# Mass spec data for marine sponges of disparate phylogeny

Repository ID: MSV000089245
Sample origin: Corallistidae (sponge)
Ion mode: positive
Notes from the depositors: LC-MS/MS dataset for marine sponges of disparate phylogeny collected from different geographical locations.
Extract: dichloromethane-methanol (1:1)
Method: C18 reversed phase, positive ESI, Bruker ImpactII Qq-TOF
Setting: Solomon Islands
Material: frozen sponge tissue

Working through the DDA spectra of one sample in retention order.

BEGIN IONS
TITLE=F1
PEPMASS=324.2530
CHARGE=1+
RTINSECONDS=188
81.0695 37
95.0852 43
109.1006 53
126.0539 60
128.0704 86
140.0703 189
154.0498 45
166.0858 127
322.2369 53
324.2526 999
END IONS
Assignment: Likely formula C19H33NO3 ([M+H]+, ion C19H34NO3+). Estimated probability 0.99.
Ranked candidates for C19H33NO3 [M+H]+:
  Melophlin O, CCC(C)CCCCCCCCC(O)=C1C(=O)C(C)N(C)C1=O (15%)
  Melophlin N, CC(C)CCCCCCCCCC(O)=C1C(=O)C(C)N(C)C1=O (12%)
  Melophlin C, CCCCCCCC(C)CCCC(O)=C1C(=O)C(C)N(C)C1=O (9%)
  melophlin B, CCCCCCCCC(C)CCC(O)=C1C(=O)C(C)N(C)C1=O (6%)
  none of these (58%)
Fragment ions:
  324.2526 C19H34NO3+ precursor
  166.0858 C9H12NO2+
  154.0498 C7H8NO3+
  140.0703 C7H10NO2+
  128.0704 C6H10NO2+
  109.1006 C8H13+
  95.0852 C7H11+
  81.0695 C6H9+

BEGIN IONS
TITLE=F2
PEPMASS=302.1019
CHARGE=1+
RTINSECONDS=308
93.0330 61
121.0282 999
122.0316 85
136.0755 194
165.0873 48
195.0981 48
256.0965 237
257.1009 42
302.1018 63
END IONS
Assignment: Likely formula C16H15NO5 ([M+H]+, ion C16H16NO5+). Estimated probability 0.98.
Ranked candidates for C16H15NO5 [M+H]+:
  O=C(NC(Cc1ccc(O)cc1)C(=O)O)c1cccc(O)c1 (46%)
  O=C(NC(Cc1ccc(O)cc1)C(=O)O)c1ccc(O)cc1 (19%)
  none of these (35%)
Fragment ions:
  302.1018 C16H16NO5+ precursor
  256.0965 C15H14NO3+ (loss of CH2O2)
  136.0755 C8H10NO+
  121.0282 C7H5O2+
  93.0330 C6H5O+

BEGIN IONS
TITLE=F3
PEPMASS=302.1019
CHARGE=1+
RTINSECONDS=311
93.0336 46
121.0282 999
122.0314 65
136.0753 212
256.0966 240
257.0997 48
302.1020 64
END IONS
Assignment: Likely formula C16H15NO5 ([M+H]+, ion C16H16NO5+). Estimated probability 0.99.
Ranked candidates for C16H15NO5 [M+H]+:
  O=C(NC(Cc1ccc(O)cc1)C(=O)O)c1cccc(O)c1 (46%)
  O=C(NC(Cc1ccc(O)cc1)C(=O)O)c1ccc(O)cc1 (19%)
  none of these (35%)
Fragment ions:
  302.1020 C16H16NO5+ precursor
  256.0966 C15H14NO3+ (loss of CH2O2)
  136.0753 C8H10NO+
  121.0282 C7H5O2+
  93.0336 C6H5O+

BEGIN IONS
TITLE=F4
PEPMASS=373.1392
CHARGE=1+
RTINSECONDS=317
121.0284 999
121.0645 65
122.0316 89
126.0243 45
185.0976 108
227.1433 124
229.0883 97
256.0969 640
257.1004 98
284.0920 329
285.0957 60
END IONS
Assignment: Likely formula C19H20N2O6 ([M+H]+, ion C19H21N2O6+). Estimated probability 0.99.
Ranked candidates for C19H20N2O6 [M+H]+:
  CC(NC(=O)C(Cc1ccc(O)cc1)NC(=O)c1cccc(O)c1)C(=O)O (in silico) (16%)
  none of these (84%)
Fragment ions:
  284.0920 C16H14NO4+ (loss of C3H7NO2)
  256.0969 C15H14NO3+
  227.1433 C16H19O+
  185.0976 C13H13O+
  121.0645 C8H9O+
  121.0284 C7H5O2+

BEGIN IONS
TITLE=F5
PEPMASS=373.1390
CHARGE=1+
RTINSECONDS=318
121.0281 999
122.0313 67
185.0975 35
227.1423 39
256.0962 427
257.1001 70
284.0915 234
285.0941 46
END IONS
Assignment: Likely formula C19H20N2O6 ([M+H]+, ion C19H21N2O6+). Estimated probability 0.99.
Ranked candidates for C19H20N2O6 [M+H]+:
  CC(NC(=O)C(Cc1ccc(O)cc1)NC(=O)c1cccc(O)c1)C(=O)O (in silico) (16%)
  none of these (84%)
Fragment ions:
  284.0915 C16H14NO4+ (loss of C3H7NO2)
  256.0962 C15H14NO3+
  121.0281 C7H5O2+

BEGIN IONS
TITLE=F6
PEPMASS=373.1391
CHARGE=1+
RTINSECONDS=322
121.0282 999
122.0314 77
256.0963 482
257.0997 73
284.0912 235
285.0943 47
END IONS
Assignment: Likely formula C19H20N2O6 ([M+H]+, ion C19H21N2O6+). Estimated probability 0.99.
Ranked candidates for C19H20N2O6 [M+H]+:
  CC(NC(=O)C(Cc1ccc(O)cc1)NC(=O)c1cccc(O)c1)C(=O)O (in silico) (16%)
  none of these (84%)
Fragment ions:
  284.0912 C16H14NO4+ (loss of C3H7NO2)
  256.0963 C15H14NO3+
  121.0282 C7H5O2+

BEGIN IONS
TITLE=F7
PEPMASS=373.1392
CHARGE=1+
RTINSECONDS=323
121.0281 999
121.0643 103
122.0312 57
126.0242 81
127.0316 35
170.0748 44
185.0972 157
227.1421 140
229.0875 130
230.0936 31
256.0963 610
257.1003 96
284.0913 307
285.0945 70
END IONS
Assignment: Likely formula C19H20N2O6 ([M+H]+, ion C19H21N2O6+). Estimated probability 0.99.
Ranked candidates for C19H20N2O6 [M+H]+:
  CC(NC(=O)C(Cc1ccc(O)cc1)NC(=O)c1cccc(O)c1)C(=O)O (in silico) (16%)
  none of these (84%)
Fragment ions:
  284.0913 C16H14NO4+ (loss of C3H7NO2)
  256.0963 C15H14NO3+
  229.0875 C14H13O3+
  227.1421 C16H19O+
  185.0972 C13H13O+
  121.0643 C8H9O+
  121.0281 C7H5O2+

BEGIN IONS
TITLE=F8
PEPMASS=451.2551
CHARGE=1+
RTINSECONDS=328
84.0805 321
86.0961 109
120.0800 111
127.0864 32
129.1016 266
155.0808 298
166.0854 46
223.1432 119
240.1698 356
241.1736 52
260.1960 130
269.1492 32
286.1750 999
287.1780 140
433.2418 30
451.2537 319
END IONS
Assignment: Likely formula C22H34N4O6 ([M+H]+, ion C22H35N4O6+). Estimated probability 0.96.
Fragment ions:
  451.2537 C22H35N4O6+ precursor
  286.1750 C13H24N3O4+
  260.1960 C12H26N3O3+
  240.1698 C12H22N3O2+
  223.1432 C12H19N2O2+
  155.0808 C7H11N2O2+
  129.1016 C6H13N2O+
  120.0800 C8H10N+
  86.0961 C5H12N+
  84.0805 C5H10N+

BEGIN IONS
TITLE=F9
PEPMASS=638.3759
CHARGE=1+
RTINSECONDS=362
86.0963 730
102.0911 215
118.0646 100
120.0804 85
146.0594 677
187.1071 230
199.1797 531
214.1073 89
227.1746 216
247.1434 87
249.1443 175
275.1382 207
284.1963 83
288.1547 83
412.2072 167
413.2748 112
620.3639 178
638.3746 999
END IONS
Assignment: Likely formula C31H51N5O9 ([M+H]+, ion C31H52N5O9+). Estimated probability 0.93.
Fragment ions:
  638.3746 C31H52N5O9+ precursor
  620.3639 C31H50N5O8+ (loss of H2O)
  288.1547 C12H22N3O5+
  284.1963 C14H26N3O3+
  249.1443 C10H21N2O5+
  247.1434 C14H19N2O2+
  227.1746 C12H23N2O2+
  214.1073 C10H16NO4+
  187.1071 C8H15N2O3+
  146.0594 C9H8NO+
  120.0804 C8H10N+
  118.0646 C8H8N+
  102.0911 C5H12NO+
  86.0963 C5H12N+

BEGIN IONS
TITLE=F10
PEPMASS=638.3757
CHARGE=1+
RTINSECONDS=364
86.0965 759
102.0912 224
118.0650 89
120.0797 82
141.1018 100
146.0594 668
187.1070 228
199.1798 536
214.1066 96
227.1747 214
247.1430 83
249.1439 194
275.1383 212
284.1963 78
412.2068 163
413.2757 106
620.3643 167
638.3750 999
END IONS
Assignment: Likely formula C31H51N5O9 ([M+H]+, ion C31H52N5O9+). Estimated probability 0.93.
Fragment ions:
  638.3750 C31H52N5O9+ precursor
  620.3643 C31H50N5O8+ (loss of H2O)
  284.1963 C14H26N3O3+
  275.1383 C15H19N2O3+
  249.1439 C10H21N2O5+
  227.1747 C12H23N2O2+
  199.1798 C11H23N2O+
  187.1070 C8H15N2O3+
  146.0594 C9H8NO+
  141.1018 C7H13N2O+
  118.0650 C8H8N+
  102.0912 C5H12NO+
  86.0965 C5H12N+

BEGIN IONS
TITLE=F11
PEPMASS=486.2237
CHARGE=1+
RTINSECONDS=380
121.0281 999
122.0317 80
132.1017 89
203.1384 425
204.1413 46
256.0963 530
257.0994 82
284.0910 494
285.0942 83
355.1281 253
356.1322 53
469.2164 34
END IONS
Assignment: Likely formula C25H31N3O7 ([M+H]+, ion C25H32N3O7+). Estimated probability 0.97.
Fragment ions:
  355.1281 C19H19N2O5+
  284.0910 C16H14NO4+
  256.0963 C15H14NO3+
  203.1384 C9H19N2O3+
  132.1017 C6H14NO2+
  121.0281 C7H5O2+

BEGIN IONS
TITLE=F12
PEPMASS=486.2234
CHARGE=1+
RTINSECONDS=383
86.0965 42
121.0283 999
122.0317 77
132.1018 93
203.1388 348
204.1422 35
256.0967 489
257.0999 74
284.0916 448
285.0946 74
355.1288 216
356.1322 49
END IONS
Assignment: Likely formula C25H31N3O7 ([M+H]+, ion C25H32N3O7+). Estimated probability 0.97.
Fragment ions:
  355.1288 C19H19N2O5+
  284.0916 C16H14NO4+
  256.0967 C15H14NO3+
  203.1388 C9H19N2O3+
  132.1018 C6H14NO2+
  121.0283 C7H5O2+
  86.0965 C5H12N+

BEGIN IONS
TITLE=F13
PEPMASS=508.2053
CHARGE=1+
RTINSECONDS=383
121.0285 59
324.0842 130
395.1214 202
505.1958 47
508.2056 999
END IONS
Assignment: Likely formula C25H31N3O7 ([M+Na]+, ion C25H31N3NaO7+). Another ion of the same compound would help confirm this. Estimated probability 0.90.
Fragment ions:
  508.2056 C25H31N3NaO7+ precursor
  395.1214 C19H20N2NaO6+
  121.0285 C7H5O2+

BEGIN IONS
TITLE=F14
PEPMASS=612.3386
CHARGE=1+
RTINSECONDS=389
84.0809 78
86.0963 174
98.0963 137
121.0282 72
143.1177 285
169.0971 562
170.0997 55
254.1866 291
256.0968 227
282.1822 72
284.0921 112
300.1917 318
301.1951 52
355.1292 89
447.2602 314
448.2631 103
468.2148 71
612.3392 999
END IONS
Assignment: Likely formula C32H45N5O7 ([M+H]+, ion C32H46N5O7+). Estimated probability 0.94.
Fragment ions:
  612.3392 C32H46N5O7+ precursor
  447.2602 C23H35N4O5+
  355.1292 C19H19N2O5+
  300.1917 C14H26N3O4+
  282.1822 C14H24N3O3+
  256.0968 C15H14NO3+
  254.1866 C13H24N3O2+
  169.0971 C8H13N2O2+
  143.1177 C7H15N2O+
  121.0282 C7H5O2+
  98.0963 C6H12N+
  86.0963 C5H12N+
  84.0809 C5H10N+

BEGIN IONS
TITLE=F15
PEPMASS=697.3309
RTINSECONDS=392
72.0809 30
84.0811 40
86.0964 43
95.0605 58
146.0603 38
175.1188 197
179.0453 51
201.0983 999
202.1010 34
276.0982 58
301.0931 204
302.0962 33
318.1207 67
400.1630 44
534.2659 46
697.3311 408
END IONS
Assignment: Unassigned.

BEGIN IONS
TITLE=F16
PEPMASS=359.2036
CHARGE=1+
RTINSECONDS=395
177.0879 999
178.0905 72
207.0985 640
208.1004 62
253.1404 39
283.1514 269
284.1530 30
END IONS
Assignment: Composition C14H27N6O5+; not identified further. Likely class: Organonitrogen compounds. Estimated probability 0.97.
Ranked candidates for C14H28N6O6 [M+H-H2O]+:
  COCN(CO)c1nc(N(COC)COC)nc(N(COC)COC)n1 (30%)
  none of these (70%)
Fragment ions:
  283.1514 C11H19N6O3+ (loss of C3H8O2)
  207.0985 C7H15N2O5+

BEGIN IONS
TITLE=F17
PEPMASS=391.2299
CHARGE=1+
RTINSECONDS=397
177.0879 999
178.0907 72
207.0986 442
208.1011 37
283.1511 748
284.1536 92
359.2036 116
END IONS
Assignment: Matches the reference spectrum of Hexa(methoxymethyl)melamine. Formula C15H30N6O6, ion [M+H]+, structure COCN(COC)c1nc(N(COC)COC)nc(N(COC)COC)n1.
Fragment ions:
  359.2036 C14H27N6O5+ (loss of CH4O)
  283.1511 C13H21N3O4+•

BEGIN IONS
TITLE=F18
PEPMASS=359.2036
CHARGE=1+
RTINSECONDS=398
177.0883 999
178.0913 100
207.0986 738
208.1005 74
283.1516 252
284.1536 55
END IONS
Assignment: Composition C14H27N6O5+; not identified further. Likely class: Organonitrogen compounds. Estimated probability 0.97.
Ranked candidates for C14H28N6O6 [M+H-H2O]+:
  COCN(CO)c1nc(N(COC)COC)nc(N(COC)COC)n1 (30%)
  none of these (70%)
Fragment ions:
  283.1516 C11H19N6O3+ (loss of C3H8O2)
  207.0986 C7H15N2O5+

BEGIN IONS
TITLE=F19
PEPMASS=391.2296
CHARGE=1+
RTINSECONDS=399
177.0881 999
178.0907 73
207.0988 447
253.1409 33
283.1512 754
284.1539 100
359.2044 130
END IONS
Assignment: Neutral formula C15H30N6O6 ([M+H]+); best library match Hexa(methoxymethyl)melamine, SMILES COCN(COC)c1nc(N(COC)COC)nc(N(COC)COC)n1.
Fragment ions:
  359.2044 C14H27N6O5+ (loss of CH4O)
  283.1512 C13H21N3O4+•
  253.1409 C9H21N2O6+

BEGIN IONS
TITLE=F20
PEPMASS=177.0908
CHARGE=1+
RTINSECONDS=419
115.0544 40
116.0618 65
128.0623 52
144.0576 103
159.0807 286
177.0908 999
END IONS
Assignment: Likely formula C11H12O2 ([M+H]+, ion C11H13O2+). Estimated probability 0.99.
Ranked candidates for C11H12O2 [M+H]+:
  4-(4-methoxyphenyl)but-3-en-2-one, COc1ccc(C=CC(C)=O)cc1 (12%)
  6-Methoxy-1-tetralone, COc1ccc2c(c1)CCCC2=O (4%)
  none of these (84%)
Fragment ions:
  177.0908 C11H13O2+ precursor
  159.0807 C11H11O+ (loss of H2O)
  144.0576 C10H8O+•
  128.0623 C10H8+•
  116.0618 C9H8+•
  115.0544 C9H7+ (loss of C2H6O2)

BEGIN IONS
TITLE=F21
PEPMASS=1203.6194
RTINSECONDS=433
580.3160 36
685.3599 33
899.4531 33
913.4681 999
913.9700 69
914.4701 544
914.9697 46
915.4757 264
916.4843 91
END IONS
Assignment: Unassigned.

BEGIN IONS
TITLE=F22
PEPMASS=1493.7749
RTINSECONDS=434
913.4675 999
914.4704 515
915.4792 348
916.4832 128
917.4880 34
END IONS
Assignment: Unknown.

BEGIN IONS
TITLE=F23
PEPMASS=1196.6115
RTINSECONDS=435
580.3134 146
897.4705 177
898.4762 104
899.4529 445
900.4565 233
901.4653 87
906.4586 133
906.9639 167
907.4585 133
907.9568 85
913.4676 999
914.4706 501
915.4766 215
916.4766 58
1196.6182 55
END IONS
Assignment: Unknown.

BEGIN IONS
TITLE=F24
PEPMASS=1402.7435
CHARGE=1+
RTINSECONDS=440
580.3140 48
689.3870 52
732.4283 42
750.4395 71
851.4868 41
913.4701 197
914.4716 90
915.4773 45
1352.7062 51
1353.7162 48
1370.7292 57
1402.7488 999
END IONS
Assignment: Likely formula C65H103N13O21 ([M+H]+, ion C65H104N13O21+). Estimated probability 0.91.
Ranked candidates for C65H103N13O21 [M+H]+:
  papuamide B, CCC(C)C=C(C)C=CC(O)C(C)(O)C(=O)NCC(=O)NC(C(=O)NC(C(=O)NC(C(=O)NC1C(=O)NC(COC)C(=O)NCC(=O)NC(C)C(=O)NC(C(C)O)C(=O)NC(C(OC)c2ccc(O)cc2)C(=O)N2CCCCC2C(=O)OC1C(C)C)C(C)C(C)C(N)=O)C(C)N)C(C)O (46%)
  CCC(C)C=C(C)C=CC(O)C(C)(O)C(=O)NCC(=O)NC(C(=O)NC(C(=O)NC(C(=O)NC1C(=O)NC(COC)C(=O)NCC(=O)NC(C)C(=O)NC(C(C)O)C(=O)NC(Cc2ccc(O)c(OC)c2)C(=O)N2CCCCC2C(=O)OC1C(C)C)C(C)C(C)C(N)=O)C(C)N)C(C)O (11%)
  none of these (43%)
Fragment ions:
  1402.7488 C65H104N13O21+ precursor
  1370.7292 C64H100N13O20+ (loss of CH4O)

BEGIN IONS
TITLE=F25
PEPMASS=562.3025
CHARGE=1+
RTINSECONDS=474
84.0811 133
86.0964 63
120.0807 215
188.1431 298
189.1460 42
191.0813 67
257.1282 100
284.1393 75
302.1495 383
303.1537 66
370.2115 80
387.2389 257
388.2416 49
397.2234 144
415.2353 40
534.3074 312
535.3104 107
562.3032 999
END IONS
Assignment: Likely formula C31H39N5O5 ([M+H]+, ion C31H40N5O5+). Likely class: Carboxylic acids and derivatives. Estimated probability 0.93.
Fragment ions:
  562.3032 C31H40N5O5+ precursor
  534.3074 C30H40N5O4+ (loss of CO)
  415.2353 C22H31N4O4+
  397.2234 C22H29N4O3+
  387.2389 C21H31N4O3+
  302.1495 C16H20N3O3+
  284.1393 C16H18N3O2+
  257.1282 C15H17N2O2+
  191.0813 C10H11N2O2+
  188.1431 C13H18N+
  120.0807 C8H10N+
  86.0964 C5H12N+
  84.0811 C5H10N+

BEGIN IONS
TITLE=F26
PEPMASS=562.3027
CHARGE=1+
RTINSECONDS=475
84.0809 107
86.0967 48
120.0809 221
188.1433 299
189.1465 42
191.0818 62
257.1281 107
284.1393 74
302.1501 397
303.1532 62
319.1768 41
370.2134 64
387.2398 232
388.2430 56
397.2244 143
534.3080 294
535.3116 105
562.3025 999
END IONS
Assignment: Likely formula C31H39N5O5 ([M+H]+, ion C31H40N5O5+). Estimated probability 0.93.
Fragment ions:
  562.3025 C31H40N5O5+ precursor
  534.3080 C30H40N5O4+ (loss of CO)
  397.2244 C22H29N4O3+
  387.2398 C21H31N4O3+
  370.2134 C21H28N3O3+
  319.1768 C16H23N4O3+
  302.1501 C16H20N3O3+
  284.1393 C16H18N3O2+
  257.1281 C15H17N2O2+
  191.0818 C10H11N2O2+
  188.1433 C13H18N+
  120.0809 C8H10N+
  86.0967 C5H12N+
  84.0809 C5H10N+

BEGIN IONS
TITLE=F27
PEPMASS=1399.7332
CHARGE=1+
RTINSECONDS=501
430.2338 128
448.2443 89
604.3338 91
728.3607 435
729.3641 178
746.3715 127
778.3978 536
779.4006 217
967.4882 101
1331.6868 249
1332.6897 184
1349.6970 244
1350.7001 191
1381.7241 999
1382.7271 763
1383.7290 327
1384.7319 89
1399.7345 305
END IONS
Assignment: C66H102N12O21, seen as [M+H]+. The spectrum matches papuamide C, N1C(=O)C(NC(=O)C(NC(=O)C(=CC)NC(=O)C(NC(=O)CNC(=O)C(C)(O)C(O)C=CC(C)=CC(C)CC)C(C)O)C(C)C(C)C(N)=O)C(C(C)C)OC(=O)C2CCCCN2C(=O)C(C(OC)c2ccc(O)cc2)NC(=O)C(C(C)O)N(C)C(=O)C(C)NC(=O)CNC(=O)C1COC (MSI level 2). A positional isomer or stereoisomer could give the same spectrum.
Fragment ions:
  1399.7345 C66H103N12O21+ precursor
  1382.7271 C66H102N12O20+•
  1381.7241 C66H101N12O20+ (loss of H2O)
  1332.6897 C62H98N11O21+ (loss of C4H5N)

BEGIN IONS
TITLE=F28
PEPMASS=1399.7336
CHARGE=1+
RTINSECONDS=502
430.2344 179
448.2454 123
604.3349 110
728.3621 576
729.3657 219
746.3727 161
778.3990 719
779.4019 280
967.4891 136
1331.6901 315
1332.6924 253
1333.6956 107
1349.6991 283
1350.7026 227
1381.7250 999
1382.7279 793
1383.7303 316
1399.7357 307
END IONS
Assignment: C66H102N12O21, seen as [M+H]+. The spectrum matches papuamide C, CC=C(NC(=O)C(NC(=O)CNC(=O)C(C)(O)C(O)C=CC(C)=CC(C)CC)C(C)O)C(=O)NC(C(=O)NC1C(=O)NC(COC)C(=O)NCC(=O)NC(C)C(=O)N(C)C(C(C)O)C(=O)NC(C(OC)c2ccc(O)cc2)C(=O)N2CCCCC2C(=O)OC1C(C)C)C(C)C(C)C(N)=O (MSI level 2).
Fragment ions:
  1399.7357 C66H103N12O21+ precursor
  1382.7279 C66H102N12O20+•
  1381.7250 C66H101N12O20+ (loss of H2O)
  1349.6991 C65H97N12O19+ (loss of CH6O2)
  1332.6924 C62H98N11O21+ (loss of C4H5N)
  1331.6901 C65H95N12O18+ (loss of CH8O3)

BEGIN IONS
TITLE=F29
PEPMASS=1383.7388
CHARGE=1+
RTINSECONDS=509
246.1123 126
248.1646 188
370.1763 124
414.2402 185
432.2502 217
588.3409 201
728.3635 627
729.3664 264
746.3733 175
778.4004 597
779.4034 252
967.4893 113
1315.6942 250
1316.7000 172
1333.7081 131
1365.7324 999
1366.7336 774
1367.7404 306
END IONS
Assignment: Composition C66H103N12O20+; not identified further. Likely class: Peptidomimetics. Estimated probability 0.96.
Fragment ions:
  1366.7336 C66H102N12O19+•
  1365.7324 C66H101N12O19+ (loss of H2O)
  1333.7081 C65H97N12O18+ (loss of CH6O2)
  1316.7000 C62H98N11O20+ (loss of C4H5N)
  1315.6942 C65H95N12O17+ (loss of CH8O3)
  248.1646 C15H22NO2+
  246.1123 C14H16NO3+
